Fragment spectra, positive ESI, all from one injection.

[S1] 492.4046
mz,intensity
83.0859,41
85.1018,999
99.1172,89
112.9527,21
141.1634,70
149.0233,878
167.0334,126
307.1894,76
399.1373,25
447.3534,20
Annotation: Likely formula C30H50O4 ([M+NH4]+, ion C30H54NO4+). Likely class: Benzene and substituted derivatives. Confidence 0.94. Retention 8.8 min.
Fragment ions: m/z 83.0859 C6H11+; m/z 85.1018 C6H13+; m/z 99.1172 C7H15+; m/z 141.1634 C10H21+; m/z 149.0233 C8H5O3+; m/z 167.0334 C8H7O4+; m/z 307.1894 C18H27O4+ loss of C12H27N
Ranked candidates for C30H50O4 [M+NH4]+: Diundecyl phthalate, CCCCCCCCCCCOC(=O)c1ccccc1C(=O)OCCCCCCCCCCC (0.04); bis(9-methyldecyl) benzene-1,4-dicarboxylate, CC(C)CCCCCCCCOC(=O)c1ccc(C(=O)OCCCCCCCCC(C)C)cc1 (0.03); CCCCCCCCCCCCOC(=O)c1ccc(C(=O)OCCCCCCCCCC)cc1 (in silico) (0.03); other (0.90)

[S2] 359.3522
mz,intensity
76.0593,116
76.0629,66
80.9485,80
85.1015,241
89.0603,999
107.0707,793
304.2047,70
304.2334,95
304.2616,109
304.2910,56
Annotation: Likely formula C22H46O3 ([M+H]+, ion C22H47O3+). Confidence 0.95. Retention 8.5 min.
Fragment ions: m/z 85.1015 C6H13+; m/z 107.0707 C4H11O3+
Ranked candidates for C22H46O3 [M+H]+: 2-(2-octadecoxyethoxy)ethanol, CCCCCCCCCCCCCCCCCCOCCOCCO (0.18); 2-[2-(16-methylheptadecoxy)ethoxy]ethanol, CC(C)CCCCCCCCCCCCCCCOCCOCCO (0.04); other (0.78)

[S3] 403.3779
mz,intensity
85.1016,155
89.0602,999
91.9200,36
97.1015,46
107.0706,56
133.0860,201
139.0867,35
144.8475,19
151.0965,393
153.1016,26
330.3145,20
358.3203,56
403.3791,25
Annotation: Ion formula C24H51O4+; adduct and structure open. Likely class: Organooxygen compounds. Confidence 1.00. Retention 8.4 min.
Fragment ions: m/z 85.1016 C6H13+; m/z 97.1015 C7H13+; m/z 107.0706 C4H11O3+; m/z 151.0965 C6H15O4+; m/z 403.3791 precursor

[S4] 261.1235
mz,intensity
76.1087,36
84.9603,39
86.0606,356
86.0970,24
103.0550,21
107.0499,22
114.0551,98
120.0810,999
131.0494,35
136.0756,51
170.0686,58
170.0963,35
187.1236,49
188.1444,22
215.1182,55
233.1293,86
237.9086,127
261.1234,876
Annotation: Level 3: C14H16N2O3 | [M+H]+ | cyclo(-L-Phe-D-6-Hyp) or isomer | O=C1C(Cc2ccccc2)NC(=O)C2(O)CCCN12 Could also be cyclo(Phe-4-Hyp) (O=C1NC(Cc2ccccc2)C(=O)N2CC(O)CC12). Class: Carboxylic acids and derivatives. Retention 11.2 min.
Fragment ions: m/z 86.0606 C4H8NO+ loss of C10H9NO2; m/z 103.0550 C8H7+ loss of C6H10N2O3; m/z 114.0551 C5H8NO2+ loss of C9H9NO; m/z 120.0810 C8H10N+ loss of C6H7NO3; m/z 131.0494 C9H7O+ loss of C5H10N2O2; m/z 170.0963 C12H12N+ loss of C2H5NO3; m/z 187.1236 C12H15N2+ loss of C2H2O3; m/z 215.1182 C13H15N2O+ loss of CH2O2; m/z 261.1234 precursor

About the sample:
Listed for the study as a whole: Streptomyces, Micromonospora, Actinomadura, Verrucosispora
Mass spectrometer: Q Exactive
Study design: Marine actinomycete strains isolated from sediments were cultured under identical conditions and their ethyl acetate crude extracts profiled by untargeted LC-MS/MS. The study compares metabolite profiles across strains and genera to assess the influence of taxonomy.
Time: 7 days
Extract: ethyl acetate
Material: bacterial culture crude extract
Method: Q Exactive, C18, positive mode
Medium: medium A1
Strain: PTE-028
Dataset: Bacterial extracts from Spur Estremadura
